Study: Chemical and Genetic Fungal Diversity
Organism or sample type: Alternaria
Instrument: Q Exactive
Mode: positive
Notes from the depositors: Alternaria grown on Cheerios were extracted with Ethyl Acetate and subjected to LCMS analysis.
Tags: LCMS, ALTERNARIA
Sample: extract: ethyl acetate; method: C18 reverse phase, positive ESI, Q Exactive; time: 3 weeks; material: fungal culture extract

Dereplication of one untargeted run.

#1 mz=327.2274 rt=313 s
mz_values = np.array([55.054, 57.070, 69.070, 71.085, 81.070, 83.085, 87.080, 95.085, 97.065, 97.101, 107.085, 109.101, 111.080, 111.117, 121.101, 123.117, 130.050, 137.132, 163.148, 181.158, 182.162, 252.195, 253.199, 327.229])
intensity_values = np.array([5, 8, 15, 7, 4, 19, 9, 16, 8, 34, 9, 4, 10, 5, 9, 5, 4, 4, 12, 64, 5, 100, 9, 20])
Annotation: The ion is C17H31N2O4+. (p = 1.00).
Peaks: 55.054 = C4H7+; 57.070 = C4H9+; 69.070 = C5H9+; 71.085 = C5H11+; 83.085 = C6H11+; 87.080 = C5H11O+; 95.085 = C7H11+; 97.065 = C6H9O+; 97.101 = C7H13+; 107.085 = C8H11+; 109.101 = C8H13+; 111.080 = C7H11O+; 111.117 = C8H15+; 121.101 = C9H13+; 123.117 = C9H15+; 163.148 = C12H19+; 181.158 = C12H21O+; 252.195 = C15H26NO2+; 327.229 = C17H31N2O4+ precursor

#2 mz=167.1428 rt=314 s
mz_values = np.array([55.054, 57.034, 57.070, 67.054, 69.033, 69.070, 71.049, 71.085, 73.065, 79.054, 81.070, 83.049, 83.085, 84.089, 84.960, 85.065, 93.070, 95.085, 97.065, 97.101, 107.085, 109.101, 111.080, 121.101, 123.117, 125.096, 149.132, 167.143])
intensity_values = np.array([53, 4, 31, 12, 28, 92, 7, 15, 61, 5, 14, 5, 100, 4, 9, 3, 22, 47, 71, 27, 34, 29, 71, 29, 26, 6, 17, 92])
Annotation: The ion is C11H19O+. (p = 1.00).
Peaks: 55.054 = C4H7+; 57.034 = C3H5O+; 57.070 = C4H9+; 67.054 = C5H7+; 69.033 = C4H5O+; 69.070 = C5H9+; 71.049 = C4H7O+; 71.085 = C5H11+; 73.065 = C4H9O+; 79.054 = C6H7+; 81.070 = C6H9+; 83.049 = C5H7O+; 83.085 = C6H11+; 93.070 = C7H9+; 95.085 = C7H11+; 97.065 = C6H9O+; 97.101 = C7H13+; 107.085 = C8H11+; 109.101 = C8H13+; 111.080 = C7H11O+; 121.101 = C9H13+; 123.117 = C9H15+; 125.096 = C8H13O+; 149.132 = C11H17+; 167.143 = C11H19O+ precursor

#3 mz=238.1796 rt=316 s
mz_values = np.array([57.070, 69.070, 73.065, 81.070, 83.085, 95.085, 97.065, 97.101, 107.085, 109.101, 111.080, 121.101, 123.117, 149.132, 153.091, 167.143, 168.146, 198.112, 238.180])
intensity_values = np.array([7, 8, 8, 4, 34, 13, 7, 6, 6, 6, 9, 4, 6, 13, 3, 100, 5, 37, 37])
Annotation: The ion is C14H24NO2+. (p = 0.96).
Peaks: 57.070 = C4H9+; 69.070 = C5H9+; 73.065 = C4H9O+; 83.085 = C6H11+; 95.085 = C7H11+; 97.065 = C6H9O+; 97.101 = C7H13+; 107.085 = C8H11+; 109.101 = C8H13+; 111.080 = C7H11O+; 121.101 = C9H13+; 123.117 = C9H15+; 149.132 = C11H17+; 167.143 = C11H19O+; 238.180 = C14H24NO2+ precursor

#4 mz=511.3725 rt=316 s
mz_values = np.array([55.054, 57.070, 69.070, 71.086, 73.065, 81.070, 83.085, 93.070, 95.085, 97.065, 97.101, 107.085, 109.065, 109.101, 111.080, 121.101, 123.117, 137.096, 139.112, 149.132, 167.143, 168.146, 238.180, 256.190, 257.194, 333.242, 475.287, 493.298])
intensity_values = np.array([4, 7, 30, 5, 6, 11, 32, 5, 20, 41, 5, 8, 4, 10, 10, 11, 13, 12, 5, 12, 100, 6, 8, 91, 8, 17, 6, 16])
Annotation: The ion is C28H51N2O6+. (p = 0.96).
Peaks: 55.054 = C4H7+; 57.070 = C4H9+; 69.070 = C5H9+; 71.086 = C5H11+; 73.065 = C4H9O+; 81.070 = C6H9+; 83.085 = C6H11+; 93.070 = C7H9+; 95.085 = C7H11+; 97.065 = C6H9O+; 97.101 = C7H13+; 107.085 = C8H11+; 109.065 = C7H9O+; 109.101 = C8H13+; 111.080 = C7H11O+; 121.101 = C9H13+; 123.117 = C9H15+; 137.096 = C9H13O+; 139.112 = C9H15O+; 149.132 = C11H17+; 167.143 = C11H19O+; 238.180 = C14H24NO2+; 256.190 = C14H26NO3+; 333.242 = C21H33O3+

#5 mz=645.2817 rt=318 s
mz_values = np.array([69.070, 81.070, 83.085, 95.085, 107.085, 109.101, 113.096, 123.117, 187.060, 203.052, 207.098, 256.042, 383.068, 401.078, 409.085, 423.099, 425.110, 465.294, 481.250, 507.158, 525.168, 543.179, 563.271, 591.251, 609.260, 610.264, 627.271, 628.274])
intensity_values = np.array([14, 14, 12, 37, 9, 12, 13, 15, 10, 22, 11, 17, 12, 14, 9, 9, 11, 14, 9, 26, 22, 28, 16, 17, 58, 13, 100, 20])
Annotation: Ion C32H40F3N6O3S+; neutral C32H39F3N6O3S, RDBE 15; structure open.
Peaks: 69.070 = C5H9+; 81.070 = C6H9+; 83.085 = C6H11+; 95.085 = C7H11+; 107.085 = C8H11+; 109.101 = C8H13+; 113.096 = C7H13O+; 123.117 = C9H15+; 383.068 = C17H9F2N6O3+; 401.078 = C18H12F3N6S+; 423.099 = C20H13F2N6O3+; 425.110 = C23H16F3N2O3+; 591.251 = C32H34F3N6S+; 609.260 = C32H36F3N6OS+; 627.271 = C32H38F3N6O2S+

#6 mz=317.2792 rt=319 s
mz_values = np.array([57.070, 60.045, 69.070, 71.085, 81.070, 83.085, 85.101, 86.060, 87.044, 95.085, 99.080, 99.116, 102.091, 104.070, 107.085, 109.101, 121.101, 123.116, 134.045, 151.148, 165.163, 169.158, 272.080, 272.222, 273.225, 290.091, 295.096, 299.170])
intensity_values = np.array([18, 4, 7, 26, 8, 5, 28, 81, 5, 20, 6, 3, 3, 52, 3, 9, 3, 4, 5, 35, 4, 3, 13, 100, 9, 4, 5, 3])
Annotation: The ion is C17H37N2O3+. Likely class: Carboxylic acids and derivatives. (p = 0.96).
Peaks: 57.070 = C4H9+; 69.070 = C5H9+; 71.085 = C5H11+; 81.070 = C6H9+; 83.085 = C6H11+; 85.101 = C6H13+; 86.060 = C4H8NO+; 87.044 = C4H7O2+; 95.085 = C7H11+; 99.080 = C6H11O+; 104.070 = C4H10NO2+; 109.101 = C8H13+; 151.148 = C11H19+; 272.222 = C15H30NO3+

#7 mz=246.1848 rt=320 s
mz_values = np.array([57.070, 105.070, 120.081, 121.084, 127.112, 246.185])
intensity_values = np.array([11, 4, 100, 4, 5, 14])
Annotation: The ion is C16H24NO+. (p = 1.00).
Peaks: 57.070 = C4H9+; 120.081 = C8H10N+; 127.112 = C8H15O+; 246.185 = C16H24NO+ precursor

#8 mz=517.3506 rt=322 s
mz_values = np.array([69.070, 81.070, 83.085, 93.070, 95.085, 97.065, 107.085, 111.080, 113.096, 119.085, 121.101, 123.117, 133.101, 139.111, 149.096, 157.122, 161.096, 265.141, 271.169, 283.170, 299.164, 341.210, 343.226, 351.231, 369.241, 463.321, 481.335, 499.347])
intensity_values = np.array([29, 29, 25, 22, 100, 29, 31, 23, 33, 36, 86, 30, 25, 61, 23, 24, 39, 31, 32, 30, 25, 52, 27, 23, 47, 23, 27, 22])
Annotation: The ion is C31H49O6+. Likely class: Steroids and steroid derivatives. (p = 1.00).
Peaks: 69.070 = C5H9+; 81.070 = C6H9+; 83.085 = C6H11+; 93.070 = C7H9+; 95.085 = C7H11+; 97.065 = C6H9O+; 107.085 = C8H11+; 111.080 = C7H11O+; 113.096 = C7H13O+; 119.085 = C9H11+; 121.101 = C9H13+; 123.117 = C9H15+; 133.101 = C10H13+; 139.111 = C9H15O+; 149.096 = C10H13O+; 157.122 = C9H17O2+; 161.096 = C11H13O+; 271.169 = C18H23O2+; 299.164 = C19H23O3+; 341.210 = C22H29O3+; 343.226 = C22H31O3+; 369.241 = C24H33O3+; 463.321 = C31H43O3+

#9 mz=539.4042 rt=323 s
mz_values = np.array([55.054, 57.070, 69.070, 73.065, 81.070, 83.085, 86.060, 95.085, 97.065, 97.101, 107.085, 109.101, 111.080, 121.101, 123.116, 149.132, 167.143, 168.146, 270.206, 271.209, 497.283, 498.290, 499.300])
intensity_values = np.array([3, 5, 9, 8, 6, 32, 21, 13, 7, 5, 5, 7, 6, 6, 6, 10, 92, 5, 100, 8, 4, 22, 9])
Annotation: The ion is C30H55N2O6+. (p = 0.96).
Peaks: 57.070 = C4H9+; 69.070 = C5H9+; 73.065 = C4H9O+; 81.070 = C6H9+; 83.085 = C6H11+; 86.060 = C4H8NO+; 95.085 = C7H11+; 97.065 = C6H9O+; 97.101 = C7H13+; 107.085 = C8H11+; 109.101 = C8H13+; 111.080 = C7H11O+; 121.101 = C9H13+; 123.116 = C9H15+; 149.132 = C11H17+; 167.143 = C11H19O+; 270.206 = C15H28NO3+

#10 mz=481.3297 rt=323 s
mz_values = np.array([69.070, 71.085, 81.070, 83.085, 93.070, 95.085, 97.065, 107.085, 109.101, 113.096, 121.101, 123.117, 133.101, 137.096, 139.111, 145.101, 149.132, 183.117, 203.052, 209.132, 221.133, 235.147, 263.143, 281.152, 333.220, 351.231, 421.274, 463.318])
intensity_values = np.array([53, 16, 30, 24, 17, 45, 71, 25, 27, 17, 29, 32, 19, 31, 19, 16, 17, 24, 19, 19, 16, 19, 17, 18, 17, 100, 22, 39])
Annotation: Tentative composition C31H45O4+. This ion alone may not settle the call. (p = 0.83) Possibly an in-source product of 8.
Peaks: 69.070 = C5H9+; 71.085 = C5H11+; 81.070 = C6H9+; 83.085 = C6H11+; 93.070 = C7H9+; 95.085 = C7H11+; 97.065 = C6H9O+; 107.085 = C8H11+; 109.101 = C8H13+; 113.096 = C7H13O+; 121.101 = C9H13+; 123.117 = C9H15+; 133.101 = C10H13+; 137.096 = C9H13O+; 139.111 = C9H15O+; 145.101 = C11H13+; 149.132 = C11H17+; 183.117 = C14H15+; 209.132 = C16H17+; 221.133 = C17H17+; 235.147 = C18H19+; 263.143 = C19H19O+; 281.152 = C19H21O2+; 333.220 = C24H29O+; 351.231 = C24H31O2+; 421.274 = C28H37O3+

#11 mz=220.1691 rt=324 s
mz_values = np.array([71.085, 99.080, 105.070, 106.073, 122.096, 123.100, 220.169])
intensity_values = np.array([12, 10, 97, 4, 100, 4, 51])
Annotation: Likely formula C14H21NO ([M+H]+, ion C14H22NO+). Likely class: Fatty Acyls. (p = 1.00).
Possible structures for C14H21NO [M+H]+ (probability): 3-methyl-N-(2-phenylethyl)pentanamide, CCC(C)CC(=O)NCCc1ccccc1: 0.13; Phenylethylamide 219.2, CCCCCC(=O)NCCc1ccccc1: 0.09; none of these: 0.78
Peaks: 71.085 = C5H11+; 99.080 = C6H11O+; 105.070 = C8H9+; 122.096 = C8H12N+; 220.169 = C14H22NO+ precursor

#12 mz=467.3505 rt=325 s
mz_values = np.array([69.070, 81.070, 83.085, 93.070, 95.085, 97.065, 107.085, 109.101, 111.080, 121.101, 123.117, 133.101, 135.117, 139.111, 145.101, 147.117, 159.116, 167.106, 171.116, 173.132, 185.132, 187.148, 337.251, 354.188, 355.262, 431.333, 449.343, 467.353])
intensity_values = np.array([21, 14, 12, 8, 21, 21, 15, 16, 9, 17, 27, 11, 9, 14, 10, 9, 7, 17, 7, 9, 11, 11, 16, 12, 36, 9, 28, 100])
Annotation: The ion is C31H47O3+. (p = 0.99).
Peaks: 69.070 = C5H9+; 81.070 = C6H9+; 83.085 = C6H11+; 93.070 = C7H9+; 95.085 = C7H11+; 97.065 = C6H9O+; 107.085 = C8H11+; 109.101 = C8H13+; 111.080 = C7H11O+; 121.101 = C9H13+; 123.117 = C9H15+; 133.101 = C10H13+; 135.117 = C10H15+; 139.111 = C9H15O+; 145.101 = C11H13+; 147.117 = C11H15+; 159.116 = C12H15+; 167.106 = C10H15O2+; 171.116 = C13H15+; 173.132 = C13H17+; 185.132 = C14H17+; 187.148 = C14H19+; 337.251 = C24H33O+; 355.262 = C24H35O2+; 467.353 = C31H47O3+ precursor

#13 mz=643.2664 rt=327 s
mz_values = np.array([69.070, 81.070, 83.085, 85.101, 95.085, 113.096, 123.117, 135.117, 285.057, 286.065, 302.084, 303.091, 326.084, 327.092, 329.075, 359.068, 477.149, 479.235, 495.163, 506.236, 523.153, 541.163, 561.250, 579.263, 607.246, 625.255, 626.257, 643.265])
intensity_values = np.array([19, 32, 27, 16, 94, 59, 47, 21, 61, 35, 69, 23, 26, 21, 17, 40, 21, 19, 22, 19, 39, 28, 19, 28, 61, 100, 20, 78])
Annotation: Formula only (level 4): C31H36F2N6O7, [M+H]+.
Peaks: 69.070 = C5H9+; 81.070 = C6H9+; 83.085 = C6H11+; 85.101 = C6H13+; 95.085 = C7H11+; 113.096 = C7H13O+; 123.117 = C9H15+; 135.117 = C10H15+; 506.236 = C28H30F2N5O2+; 523.153 = C27H23F2N3O6+•; 541.163 = C25H23F2N6O6+; 607.246 = C31H33F2N6O5+; 625.255 = C31H35F2N6O6+; 643.265 = C31H37F2N6O7+ precursor

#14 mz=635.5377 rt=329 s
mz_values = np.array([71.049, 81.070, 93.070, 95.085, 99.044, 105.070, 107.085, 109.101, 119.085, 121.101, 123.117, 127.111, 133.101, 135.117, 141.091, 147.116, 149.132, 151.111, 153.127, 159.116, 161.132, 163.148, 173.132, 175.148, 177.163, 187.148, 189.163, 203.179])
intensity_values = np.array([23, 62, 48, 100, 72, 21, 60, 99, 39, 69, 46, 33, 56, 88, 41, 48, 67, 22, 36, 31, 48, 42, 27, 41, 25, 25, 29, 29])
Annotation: The ion is best explained as C43H71O3+.
Peaks: 71.049 = C4H7O+; 81.070 = C6H9+; 93.070 = C7H9+; 95.085 = C7H11+; 99.044 = C5H7O2+; 105.070 = C8H9+; 107.085 = C8H11+; 109.101 = C8H13+; 119.085 = C9H11+; 121.101 = C9H13+; 123.117 = C9H15+; 127.111 = C8H15O+; 133.101 = C10H13+; 135.117 = C10H15+; 141.091 = C8H13O2+; 147.116 = C11H15+; 149.132 = C11H17+; 151.111 = C10H15O+; 153.127 = C10H17O+; 159.116 = C12H15+; 161.132 = C12H17+; 163.148 = C12H19+; 173.132 = C13H17+; 175.148 = C13H19+; 177.163 = C13H21+; 187.148 = C14H19+; 189.163 = C14H21+; 203.179 = C15H23+

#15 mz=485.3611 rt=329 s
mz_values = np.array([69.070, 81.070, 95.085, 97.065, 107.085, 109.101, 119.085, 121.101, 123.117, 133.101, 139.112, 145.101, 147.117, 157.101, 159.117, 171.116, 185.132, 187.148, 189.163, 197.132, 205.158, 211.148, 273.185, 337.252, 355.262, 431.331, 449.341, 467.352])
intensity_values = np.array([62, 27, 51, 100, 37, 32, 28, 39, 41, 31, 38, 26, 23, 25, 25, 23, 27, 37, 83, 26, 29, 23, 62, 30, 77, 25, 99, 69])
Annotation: The ion is C31H49O4+. (p = 1.00).
Peaks: 69.070 = C5H9+; 81.070 = C6H9+; 95.085 = C7H11+; 97.065 = C6H9O+; 107.085 = C8H11+; 109.101 = C8H13+; 119.085 = C9H11+; 121.101 = C9H13+; 123.117 = C9H15+; 133.101 = C10H13+; 139.112 = C9H15O+; 145.101 = C11H13+; 147.117 = C11H15+; 157.101 = C12H13+; 159.117 = C12H15+; 171.116 = C13H15+; 185.132 = C14H17+; 187.148 = C14H19+; 189.163 = C14H21+; 197.132 = C15H17+; 205.158 = C14H21O+; 211.148 = C16H19+; 273.185 = C18H25O2+; 337.252 = C24H33O+; 355.262 = C24H35O2+; 431.331 = C31H43O+; 449.341 = C31H45O2+; 467.352 = C31H47O3+

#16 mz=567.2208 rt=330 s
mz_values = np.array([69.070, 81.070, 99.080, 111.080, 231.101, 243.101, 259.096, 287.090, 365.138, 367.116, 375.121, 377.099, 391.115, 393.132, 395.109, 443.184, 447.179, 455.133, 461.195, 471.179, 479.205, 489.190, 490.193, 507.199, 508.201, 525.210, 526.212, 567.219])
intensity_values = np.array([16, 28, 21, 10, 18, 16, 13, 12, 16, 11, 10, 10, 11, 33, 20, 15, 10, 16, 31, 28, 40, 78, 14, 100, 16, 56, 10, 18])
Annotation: The ion is C31H35O10+. (p = 0.95).
Peaks: 69.070 = C5H9+; 81.070 = C6H9+; 99.080 = C6H11O+; 111.080 = C7H11O+; 231.101 = C14H15O3+; 243.101 = C15H15O3+; 259.096 = C15H15O4+; 287.090 = C16H15O5+; 365.138 = C22H21O5+; 367.116 = C21H19O6+; 375.121 = C23H19O5+; 393.132 = C23H21O6+; 443.184 = C28H27O5+; 447.179 = C27H27O6+; 455.133 = C24H23O9+; 461.195 = C28H29O6+; 471.179 = C29H27O6+; 479.205 = C28H31O7+; 489.190 = C29H29O7+; 507.199 = C29H31O8+; 525.210 = C29H33O9+; 567.219 = C31H35O10+ precursor

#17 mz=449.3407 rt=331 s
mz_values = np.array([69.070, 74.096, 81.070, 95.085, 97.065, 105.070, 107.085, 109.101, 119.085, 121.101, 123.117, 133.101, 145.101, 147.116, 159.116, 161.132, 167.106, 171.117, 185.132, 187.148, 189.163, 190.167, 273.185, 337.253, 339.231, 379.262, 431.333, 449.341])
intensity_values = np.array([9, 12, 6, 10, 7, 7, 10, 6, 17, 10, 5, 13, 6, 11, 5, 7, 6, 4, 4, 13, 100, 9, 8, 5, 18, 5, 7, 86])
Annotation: Tentative composition C31H45O2+. (p = 0.78) Co-elutes with 15, which gives this ion as a fragment: possibly formed in the source.
Peaks: 69.070 = C5H9+; 81.070 = C6H9+; 95.085 = C7H11+; 97.065 = C6H9O+; 105.070 = C8H9+; 107.085 = C8H11+; 109.101 = C8H13+; 119.085 = C9H11+; 121.101 = C9H13+; 123.117 = C9H15+; 133.101 = C10H13+; 145.101 = C11H13+; 147.116 = C11H15+; 159.116 = C12H15+; 161.132 = C12H17+; 167.106 = C10H15O2+; 171.117 = C13H15+; 185.132 = C14H17+; 187.148 = C14H19+; 189.163 = C14H21+; 273.185 = C18H25O2+; 337.253 = C24H33O+; 339.231 = C23H31O2+; 379.262 = C26H35O2+; 449.341 = C31H45O2+ precursor

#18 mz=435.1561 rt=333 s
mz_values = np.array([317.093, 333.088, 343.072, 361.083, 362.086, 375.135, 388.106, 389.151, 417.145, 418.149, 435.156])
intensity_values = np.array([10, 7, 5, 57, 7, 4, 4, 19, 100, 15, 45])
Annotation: Likely formula C23H27ClO6 ([M+H]+, ion C23H28ClO6+). (p = 0.99).
Possible structures for C23H27ClO6 [M+H]+ (probability): chaetomugilin D, CCC(C)C=CC1=CC2=C(Cl)C(=O)C3(C)OC4(O)C(C)C(C)OC(=O)C4C3C2=CO1: 0.08; CCC(C)C=CC1=CC2=C(Cl)C(=O)C3OC4(O)C(C)C(C)OC(=O)C4(C)C3C2=CO1: 0.03; none of these: 0.89
Peaks: 317.093 = C18H18ClO3+; 333.088 = C18H18ClO4+; 361.083 = C19H18ClO5+; 389.151 = C22H26ClO4+; 417.145 = C23H26ClO5+; 435.156 = C23H28ClO6+ precursor

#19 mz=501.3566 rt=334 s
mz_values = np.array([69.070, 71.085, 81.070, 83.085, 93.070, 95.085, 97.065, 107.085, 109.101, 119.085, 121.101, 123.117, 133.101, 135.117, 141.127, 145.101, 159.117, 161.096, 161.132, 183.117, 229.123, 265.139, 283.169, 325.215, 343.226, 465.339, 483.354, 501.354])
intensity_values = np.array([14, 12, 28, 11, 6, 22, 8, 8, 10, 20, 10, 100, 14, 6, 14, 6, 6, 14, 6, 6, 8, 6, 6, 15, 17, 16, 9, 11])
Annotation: The ion is C31H49O5+. (p = 1.00).
Peaks: 69.070 = C5H9+; 71.085 = C5H11+; 81.070 = C6H9+; 83.085 = C6H11+; 93.070 = C7H9+; 95.085 = C7H11+; 97.065 = C6H9O+; 107.085 = C8H11+; 109.101 = C8H13+; 119.085 = C9H11+; 121.101 = C9H13+; 123.117 = C9H15+; 133.101 = C10H13+; 135.117 = C10H15+; 141.127 = C9H17O+; 145.101 = C11H13+; 159.117 = C12H15+; 161.096 = C11H13O+; 161.132 = C12H17+; 183.117 = C14H15+; 229.123 = C15H17O2+; 283.169 = C19H23O2+; 325.215 = C22H29O2+; 343.226 = C22H31O3+; 501.354 = C31H49O5+ precursor

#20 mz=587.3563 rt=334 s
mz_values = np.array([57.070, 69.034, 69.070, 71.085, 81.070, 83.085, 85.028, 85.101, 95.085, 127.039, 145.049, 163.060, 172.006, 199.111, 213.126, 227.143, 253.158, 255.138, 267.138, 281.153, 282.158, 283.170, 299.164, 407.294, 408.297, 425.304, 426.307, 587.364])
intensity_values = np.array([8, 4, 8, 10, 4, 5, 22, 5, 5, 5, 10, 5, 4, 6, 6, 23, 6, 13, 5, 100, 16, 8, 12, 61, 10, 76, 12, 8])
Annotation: The ion is C34H51O8+. Likely class: Steroids and steroid derivatives. (p = 0.96).
Peaks: 57.070 = C4H9+; 69.034 = C4H5O+; 69.070 = C5H9+; 71.085 = C5H11+; 81.070 = C6H9+; 83.085 = C6H11+; 85.028 = C4H5O2+; 85.101 = C6H13+; 95.085 = C7H11+; 127.039 = C6H7O3+; 145.049 = C6H9O4+; 163.060 = C6H11O5+; 199.111 = C14H15O+; 213.126 = C15H17O+; 227.143 = C16H19O+; 253.158 = C18H21O+; 255.138 = C17H19O2+; 267.138 = C18H19O2+; 281.153 = C19H21O2+; 283.170 = C19H23O2+; 299.164 = C19H23O3+; 407.294 = C28H39O2+; 425.304 = C28H41O3+; 587.364 = C34H51O8+ precursor

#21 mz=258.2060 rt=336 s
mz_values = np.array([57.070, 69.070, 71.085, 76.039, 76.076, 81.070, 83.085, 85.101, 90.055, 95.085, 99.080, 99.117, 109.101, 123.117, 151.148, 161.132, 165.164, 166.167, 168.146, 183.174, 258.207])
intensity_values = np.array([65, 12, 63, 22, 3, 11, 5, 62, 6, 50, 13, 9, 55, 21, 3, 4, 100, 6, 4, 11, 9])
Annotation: Likely formula C14H27NO3 ([M+H]+, ion C14H28NO3+). Likely class: Carboxylic acids and derivatives. (p = 0.98).
Peaks: 57.070 = C4H9+; 69.070 = C5H9+; 71.085 = C5H11+; 76.039 = C2H6NO2+; 81.070 = C6H9+; 83.085 = C6H11+; 85.101 = C6H13+; 90.055 = C3H8NO2+; 95.085 = C7H11+; 99.080 = C6H11O+; 99.117 = C7H15+; 109.101 = C8H13+; 123.117 = C9H15+; 161.132 = C12H17+; 165.164 = C12H21+; 183.174 = C12H23O+; 258.207 = C14H28NO3+ precursor

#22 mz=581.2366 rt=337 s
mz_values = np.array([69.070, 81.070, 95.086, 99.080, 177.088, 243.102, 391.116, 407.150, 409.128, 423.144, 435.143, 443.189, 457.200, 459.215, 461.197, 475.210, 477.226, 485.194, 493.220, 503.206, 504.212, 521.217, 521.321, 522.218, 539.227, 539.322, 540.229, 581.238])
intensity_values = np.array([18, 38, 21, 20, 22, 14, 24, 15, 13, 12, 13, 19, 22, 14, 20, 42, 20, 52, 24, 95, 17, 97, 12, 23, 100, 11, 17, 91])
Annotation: The ion is C32H37O10+. (p = 0.98).
Peaks: 69.070 = C5H9+; 81.070 = C6H9+; 95.086 = C7H11+; 99.080 = C6H11O+; 243.102 = C15H15O3+; 391.116 = C23H19O6+; 407.150 = C24H23O6+; 409.128 = C23H21O7+; 423.144 = C24H23O7+; 435.143 = C25H23O7+; 443.189 = C21H31O10+; 457.200 = C29H29O5+; 459.215 = C29H31O5+; 475.210 = C29H31O6+; 477.226 = C29H33O6+; 485.194 = C30H29O6+; 493.220 = C29H33O7+; 503.206 = C30H31O7+; 521.217 = C30H33O8+; 539.227 = C30H35O9+; 581.238 = C32H37O10+ precursor
